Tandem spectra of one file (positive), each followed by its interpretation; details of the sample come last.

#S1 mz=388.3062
strong (>30%): 86.061 [C4H8NO+] 132.066 [C5H10NO3+] 388.305 [C21H42NO5+ (precursor)]
medium (5-30%): 56.050 [C3H6N+] 58.066 [C3H8N+] 70.066 [C4H8N+] 74.061 [C3H8NO+] 81.071 [C6H9+] 88.076 [C4H10NO+] 90.056 [C3H8NO2+] 95.086 [C7H11+] 100.076 [C5H10NO+] 102.056 [C4H8NO2+] 107.086 [C8H11+] 115.087 116.071 [C5H10NO2+] 324.288 342.301 [C20H40NO3+ (loss of CH2O2)] 352.286 [C21H38NO3+ (loss of 2 H2O)] 370.295
weak (<5%): 60.045 [C2H6NO+] 109.102 [C8H13+]
-> Ion C21H42NO5+, likely [M+H]+ of C21H41NO5; structure open. tR 4.6 min.

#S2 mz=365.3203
strong (>30%): 365.321 [C27H41+ (precursor)]
medium (5-30%): 69.071 [C5H9+] 81.071 [C6H9+] 95.086 [C7H11+] 107.086 [C8H11+] 109.102 [C8H13+] 121.102 [C9H13+] 131.086 [C10H11+] 133.101 [C10H13+] 135.117 [C10H15+] 145.102 [C11H13+] 147.118 [C11H15+] 157.101 [C12H13+] 159.117 [C12H15+] 171.117 [C13H15+] 213.164 [C16H21+] 215.180 [C16H23+] 227.180 [C17H23+] 253.195 255.211 [C19H27+] 269.227 [C20H29+ (loss of C7H12)] 283.243 [C21H31+ (loss of C6H10)]
-> Composition C27H41+; not identified further. Class: Steroids and steroid derivatives. tR 5.0 min.
Possible structures for C27H44O2 [M+H-2H2O]+ (probability): CC(C)=CCCC(C)C1CCC2C3C(O)C=C4CC(O)CCC4(C)C3CCC12C, p=0.09; cholesta-5,7-dien-3beta,25-diol, CC(CCCC(C)(C)O)C1CCC2C3=CC=C4CC(O)CCC4(C)C3CCC21C, p=0.04; not listed, p=0.87

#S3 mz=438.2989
strong (>30%): 266.285 [C18H36N+] 284.295 [C18H38NO+]
medium (5-30%): 84.082 [C5H10N+] 420.288 [C21H43NO5P+ (loss of H2O)] 438.299 [C21H45NO6P+ (precursor)]
weak (<5%): 69.071 81.071 [C6H9+] 83.086 [C6H11+] 95.086 [C7H11+] 97.102 [C7H13+] 98.985 [H4O4P+] 109.102 155.011 [C3H8O5P+] 234.806 284.325 364.259
-> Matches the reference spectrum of LPE O-16:1: C21H44NO6P, ion [M+H]+. Double-bond position and branching are not determined. Compound class: ether lysophosphatidylethanolamine. tR 5.3 min.

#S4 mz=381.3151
strong (>30%): 169.101 [C13H13+] 209.133 [C16H17+] 211.149 [C16H19+] 251.180 [C19H23+] 381.316 [C27H41O+ (precursor)]
medium (5-30%): 81.071 [C6H9+] 83.086 [C6H11+] 95.086 [C7H11+] 109.102 [C8H13+] 129.070 [C10H9+] 131.086 [C10H11+] 145.007 155.086 [C12H11+] 159.118 [C12H15+] 171.117 [C13H15+] 183.117 [C14H15+] 197.133 [C15H17+] 237.165 [C18H21+] 253.195 281.226 299.237 [C21H31O+ (loss of C6H10)] 363.305 [C27H39+ (loss of H2O)]
-> Composition C27H41O+; not identified further. Class: Steroids and steroid derivatives. May be an in-source fragment. tR 4.5 min.

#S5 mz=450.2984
strong (>30%): 278.285 [C19H36N+] 296.296 [C19H38NO+] 450.298 [C22H45NO6P+ (precursor)]
medium (5-30%): 67.055 [C5H7+] 81.071 [C6H9+] 83.086 [C6H11+] 84.082 [C5H10N+] 95.086 [C7H11+] 109.102 [C8H13+] 155.011 [C3H8O5P+] 173.022 376.261 [C19H39NO4P+ (loss of C3H6O2)] 432.287 [C22H43NO5P+ (loss of H2O)]
weak (<5%): 55.055 56.050 [C3H6N+] 57.071 [C4H9+] 58.066 69.071 [C5H9+] 70.066 [C4H8N+] 97.102 [C7H13+] 98.985 [H4O4P+] 107.086 [C8H11+]
-> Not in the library, but it fragments like LPE O-18:2 offset by -14.0157 = -CH2. That gives C22H44NO6P ([M+H]+). Reads as one CH2 fewer (demethylated form or lower homolog). The scaffold is a hypothesis. tR 5.2 min.

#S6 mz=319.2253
strong (>30%): 319.225 [C18H32NaO3+ (precursor)]
medium (5-30%): 93.071 [C7H9+] 95.086 [C7H11+] 105.070 [C8H9+] 109.102 [C8H13+] 121.102 [C9H13+]
weak (<5%): 67.992 81.070 [C6H9+] 119.086 [C9H11+] 125.097 [C8H13O+] 133.101 [C10H13+] 163.149 [C12H19+] 171.118 [C13H15+] 173.134 274.062
-> Composition C18H32NaO3+; not identified further. This ion alone may not settle the call. tR 5.2 min.

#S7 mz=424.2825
strong (>30%): 252.269 [C17H34N+] 270.279 [C17H36NO+]
medium (5-30%): 69.071 [C5H9+] 84.081 [C5H10N+] 95.086 [C7H11+] 109.102 149.132 406.272 [C20H41NO5P+ (loss of H2O)] 424.283 [C20H43NO6P+ (precursor)]
weak (<5%): 57.071 70.997 81.070 [C6H9+] 83.086 [C6H11+] 93.070 97.102 [C7H13+] 107.086 127.149 180.797 205.811 289.027
-> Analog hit: LPE O-16:1 | [M+H]+ | delta -14.0157 | -CH2. So [M+H]+ of C20H42NO6P. Most simply one CH2 fewer (demethylated form or lower homolog), position undetermined. The scaffold is a hypothesis. tR 5.1 min.

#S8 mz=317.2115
strong (>30%): 221.118 [C13H17O3+ (loss of C7H12)] 235.133 [C14H19O3+ (loss of C6H10)] 247.133 [C15H19O3+ (loss of C5H10)]
medium (5-30%): 189.091 [C12H13O2+] 194.118 195.102 [C11H15O3+] 203.107 [C13H15O2+] 217.123 [C14H17O2+] 229.123 [C15H17O2+ (loss of C5H12O)] 243.137 257.154 [C17H21O2+ (loss of C3H8O)] 261.149 [C16H21O3+ (loss of C4H8)] 299.201 [C20H27O2+ (loss of H2O)] 317.213 [C20H29O3+ (precursor)]
weak (<5%): 69.071 [C5H9+] 81.071 [C6H9+] 83.087 131.086 159.081 [C11H11O+] 171.081 [C12H11O+] 177.091 215.108 [C14H15O2+]
-> Composition C20H29O3+; not identified further. Class: Prenol lipids. tR 4.7 min.

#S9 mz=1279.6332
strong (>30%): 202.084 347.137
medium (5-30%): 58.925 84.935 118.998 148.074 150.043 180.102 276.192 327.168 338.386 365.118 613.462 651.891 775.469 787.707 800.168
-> Not annotated. tR 4.5 min.

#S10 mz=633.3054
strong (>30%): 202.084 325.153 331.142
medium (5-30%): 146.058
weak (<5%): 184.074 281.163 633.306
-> Unassigned. tR 5.0 min.

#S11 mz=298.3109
strong (>30%): 298.311 [C19H40NO+ (precursor)]
medium (5-30%): 60.045 [C2H6NO+] 67.055 [C5H7+] 81.071 [C6H9+] 83.086 [C6H11+] 84.885 95.086 [C7H11+] 97.102 [C7H13+] 268.300 [C18H38N+ (loss of CH2O)]
weak (<5%): 57.962 69.916
-> Composition C19H40NO+; not identified further. tR 5.2 min.

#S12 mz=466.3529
strong (>30%): 377.285 [C27H37O+ (loss of H11NO4)] 395.295 [C27H39O2+ (loss of H9NO3)] 413.305 [C27H41O3+ (loss of 2 H2O + NH3)]
medium (5-30%): 95.086 [C7H11+] 97.102 [C7H13+] 143.086 [C11H11+] 145.101 [C11H13+] 157.102 [C12H13+] 159.116 [C12H15+] 169.101 [C13H13+] 171.117 [C13H15+] 183.117 [C14H15+] 197.133 [C15H17+] 223.149 [C17H19+] 225.164 [C17H21+] 235.169 [C15H23O2+] 251.180 [C19H23+] 269.190 287.201 295.206 313.217 431.316 [C27H43O4+ (loss of H2O + NH3)]
-> Ion C27H48NO5+, likely [M+NH4]+ of C27H44O5; structure open. Class: Steroids and steroid derivatives. tR 4.6 min.
Possible structures for C27H44O5 [M+NH4]+ (probability): 3alpha,12alpha-Dihydroxy-7-oxo-5beta-cholestan-26-oic acid, CC(CCCC(C)C1CCC2C3C(=O)CC4CC(O)CCC4(C)C3CC(O)C12C)C(=O)O, p=0.15; CC1(C)CCC(C(C)(O)C2CCC3(O)C4=CCC5CC(O)C(O)CC5(C)C4CCC23C)O1, p=0.04; not listed, p=0.81

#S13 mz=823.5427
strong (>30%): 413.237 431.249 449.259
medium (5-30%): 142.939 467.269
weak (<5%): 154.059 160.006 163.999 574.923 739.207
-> Not annotated. tR 4.9 min.

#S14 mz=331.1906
strong (>30%): 267.175 [C19H23O+ (loss of CH2O2 + H2O)] 285.185 [C19H25O2+ (loss of CH2O2)] 331.191 [C20H27O4+ (precursor)]
medium (5-30%): 173.060 [C11H9O2+] 191.107 [C12H15O2+] 197.096 [C14H13O+] 205.123 [C13H17O2+] 215.107 [C14H15O2+] 217.123 [C14H17O2+] 225.128 [C16H17O+] 229.122 [C15H17O2+] 243.138 [C16H19O2+ (loss of C4H8O2)] 245.154 [C16H21O2+ (loss of C4H6O2)] 289.144 [C17H21O4+ (loss of C3H6)] 303.196 [C19H27O3+ (loss of CO)] 313.180 [C20H25O3+ (loss of H2O)]
weak (<5%): 69.071 81.071 95.086 203.107 [C13H15O2+] 257.191 [C18H25O+ (loss of C2H2O3)] 275.129 [C16H19O4+ (loss of C4H8)]
-> [M+H]+, C20H26O4, CC(C)c1cc2c(c(O)c1O)C13CCCC(C)(C)C1CC2OC3=O, carnosol [level 2]. (Lipids and lipid-like molecules > Prenol lipids). tR 5.0 min.

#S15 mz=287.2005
strong (>30%): 287.201 [C19H27O2+ (precursor)]
medium (5-30%): 105.070 [C8H9+] 107.086 [C8H11+] 131.086 [C10H11+] 133.102 [C10H13+] 145.102 [C11H13+] 227.180 [C17H23+ (loss of C2H4O2)] 251.180 [C19H23+ (loss of 2 H2O)] 269.190 [C19H25O+ (loss of H2O)]
weak (<5%): 81.071 [C6H9+] 93.070 [C7H9+] 95.086 [C7H11+] 109.102 [C8H13+] 119.086 [C9H11+] 121.101 [C9H13+] 135.117 [C10H15+] 147.117 [C11H15+] 159.117 [C12H15+] 171.117 [C13H15+] 173.133 [C13H17+] 185.133 [C14H17+] 241.195 [C18H25+ (loss of CH2O2)]
-> Composition C19H27O2+; not identified further. tR 4.9 min.

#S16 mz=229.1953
strong (>30%): 229.195 [C17H25+ (precursor)]
medium (5-30%): 81.071 [C6H9+] 93.071 [C7H9+] 95.086 [C7H11+] 105.070 [C8H9+] 107.086 [C8H11+] 119.086 [C9H11+] 121.102 [C9H13+] 133.102 [C10H13+ (loss of C7H12)] 135.117 [C10H15+ (loss of C7H10)] 145.101 [C11H13+ (loss of C6H12)] 147.117 [C11H15+ (loss of C6H10)] 159.117 [C12H15+ (loss of C5H10)] 173.133 [C13H17+ (loss of C4H8)] 187.148 [C14H19+ (loss of C3H6)]
weak (<5%): 91.055 [C7H7+] 109.102 [C8H13+] 131.086 [C10H11+ (loss of C7H14)] 149.133 [C11H17+ (loss of C6H8)] 161.133 [C12H17+ (loss of C5H8)] 201.164 [C15H21+ (loss of C2H4)] 211.148
-> Composition C17H25+; not identified further. tR 4.9 min.

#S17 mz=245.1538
strong (>30%): 199.149 [C15H19+ (loss of CH2O2)] 245.154 [C16H21O2+ (precursor)]
medium (5-30%): 55.055 [C4H7+] 119.086 [C9H11+] 131.086 [C10H11+] 143.086 [C11H11+] 145.101 [C11H13+] 157.102 [C12H13+ (loss of C4H8O2)] 171.117 [C13H15+ (loss of C3H6O2)] 183.117 [C14H15+ (loss of C2H6O2)] 185.133 [C14H17+ (loss of C2H4O2)] 209.133 [C16H17+ (loss of 2 H2O)] 227.143 [C16H19O+ (loss of H2O)]
weak (<5%): 81.071 93.071 [C7H9+] 95.086 [C7H11+] 101.060 [C5H9O2+] 105.071 [C8H9+] 133.101 [C10H13+] 135.080 147.081 [C10H11O+ (loss of C6H10O)] 159.117 [C12H15+ (loss of C4H6O2)]
-> Ion C16H21O2+, likely [M+H]+ of C16H20O2; structure open. tR 4.6 min.
Possible structures for C16H20O2 [M+H]+ (probability): Fenestrel, CCC1C(c2ccccc2)=CCC(C(=O)O)C1C, p=0.21; not listed, p=0.79

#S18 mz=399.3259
strong (>30%): 81.071 [C6H9+] 95.086 [C7H11+] 107.086 [C8H11+] 109.102 [C8H13+] 147.117 [C11H15+] 159.117 [C12H15+] 381.316 [C27H41O+ (loss of H2O)] 399.326 [C27H43O2+ (precursor)]
medium (5-30%): 93.070 [C7H9+] 105.070 [C8H9+] 119.086 [C9H11+] 121.101 [C9H13+] 133.102 [C10H13+] 135.117 [C10H15+] 145.102 [C11H13+] 149.133 [C11H17+] 161.133 [C12H17+] 173.133 [C13H17+] 199.148 [C15H19+] 213.164 [C16H21+] 255.211 [C19H27+] 363.306 [C27H39+ (loss of 2 H2O)]
-> Composition C27H43O2+; not identified further. Class: Steroids and steroid derivatives. tR 4.6 min.

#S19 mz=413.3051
strong (>30%): 413.308 [C27H41O3+ (precursor)]
medium (5-30%): 81.071 [C6H9+] 93.071 [C7H9+] 95.086 [C7H11+] 101.060 [C5H9O2+] 105.070 [C8H9+] 107.086 [C8H11+] 109.102 [C8H13+] 113.096 [C7H13O+] 119.086 [C9H11+] 133.101 [C10H13+] 145.102 [C11H13+] 147.117 [C11H15+] 159.117 [C12H15+] 161.133 [C12H17+] 173.133 [C13H17+] 199.148 [C15H19+] 213.164 [C16H21+] 227.180 [C17H23+] 241.195 [C18H25+] 255.211 [C19H27+] 367.300 [C26H39O+ (loss of CH2O2)]
-> Composition C27H41O3+; not identified further. Class: Steroids and steroid derivatives. tR 4.4 min.

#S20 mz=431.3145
strong (>30%): 106.050 [C3H8NO3+] 145.061 [C5H9N2O3+] 413.304 [C22H41N2O5+ (loss of H2O)]
medium (5-30%): 60.045 [C2H6NO+] 81.071 [C6H9+] 95.086 [C7H11+] 97.102 [C7H13+] 98.985 107.086 [C8H11+] 109.102 [C8H13+] 116.035 [C4H6NO3+] 135.117 [C10H15+] 157.101 [C12H13+] 165.091 [C10H13O2+] 253.196 [C19H25+] 271.207 [C19H27O+] 280.263 [C18H34NO+] 298.274 [C18H36NO2+] 326.271 395.293 [C22H39N2O4+ (loss of 2 H2O)]
weak (<5%): 121.102 [C9H13+] 233.227 [C17H29+]
-> Ion C22H43N2O6+, likely [M+H]+ of C22H42N2O6; structure open. Class: Carboxylic acids and derivatives. tR 5.2 min.
Possible structures for C22H42N2O6 [M+H]+ (probability): N-3-hydroxy-13-methyl-hexadecanoyl glycyl-serine, CC(C)CCCCCCCCCCCC(O)CC(=O)NCC(=O)NC(CO)C(=O)O, p=0.30; CCCCCCCCCCCCCCC(O)CC(=O)NCC(=O)NC(CO)C(=O)O (in silico), p=0.03; CCCC(C)CCCCCCCCCC(O)CC(=O)NCC(=O)NC(CO)C(=O)O, p=0.03; not listed, p=0.64

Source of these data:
Sample origin: Homo sapiens
Acquired on: Q Exactive
Study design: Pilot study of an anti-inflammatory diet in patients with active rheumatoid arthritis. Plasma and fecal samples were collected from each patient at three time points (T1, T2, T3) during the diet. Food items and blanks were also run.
Sample metadata: clinical group: rheumatoid arthritis; time: visit T2; material: feces; treatment: anti-inflammatory diet; extract: methanol-water (1:1); method: C18 reverse phase, ESI positive, Q Exactive
Study: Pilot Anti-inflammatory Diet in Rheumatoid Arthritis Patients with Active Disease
Tags: rheumatoid arthritis, diet
